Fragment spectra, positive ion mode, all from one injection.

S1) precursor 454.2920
313.274 999 C19H37O3+
314.276 277
282.278 194 C18H36NO+
138.139 130
93.074 113
228.167 104
216.076 96
306.099 96
265.134 94
399.178 93
98.990 91
124.019 91
199.171 91
314.319 90
157.022 89
448.208 86
273.061 84
135.093 83
253.066 83
409.088 83
81.076 80
256.060 79
293.827 79
140.069 76
173.078 76
325.157 76
393.237 76
253.019 74
Assignment: Level 3: LPE 16:0 | C21H44NO7P | [M+H]+. Retention time: 6.8 min.

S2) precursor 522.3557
184.077 999 C12H10NO+
104.112 175
339.288 173 C21H39O3+
463.216 120
504.346 92 C26H51NO6P+ (H2O lost)
98.990 90
429.265 80
125.004 73
340.297 68
155.073 66
258.126 66
233.115 65
265.190 65
337.100 64
323.199 63 C15H32O5P+
365.199 62
465.320 62
156.028 61
187.076 61 C12H11O2+
192.962 61
171.049 60
326.226 60
105.119 59
163.151 59
247.110 59 C11H20O4P+
295.003 58
337.268 57
158.918 56
Assignment: Composition C26H53NO7P+; not identified further. Likely class: Glycerophospholipids. Retention time: 7.0 min.

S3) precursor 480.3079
339.289 999 C21H39O3+
308.295 462 C20H38NO+
340.291 411
81.076 185
104.112 185
247.251 164
121.103 162
156.020 154
97.074 130
124.017 122 C2H7NO3P+
95.095 119
151.036 114
163.144 111
437.188 109
478.268 109
107.092 107
154.085 106
109.105 104
300.864 102
155.011 101
339.411 101
342.659 101
111.118 99 C8H15+
360.202 97
301.164 96
408.976 96
184.088 94
339.136 94
Assignment: [M+H]+ of LPE 18:1, C23H46NO7P (rule-based lipid annotation). Retention time: 6.9 min.

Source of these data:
Source: Mus musculus
Instrument: maXis
Study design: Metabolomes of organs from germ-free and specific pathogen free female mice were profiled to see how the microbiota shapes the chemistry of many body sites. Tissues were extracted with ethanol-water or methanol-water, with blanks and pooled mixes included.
This injection: sex: female; health: healthy; method: extraction methanol-water (1:1); C18 positive ESI; genotype: specific pathogen free; extract: methanol-water (1:1)
Data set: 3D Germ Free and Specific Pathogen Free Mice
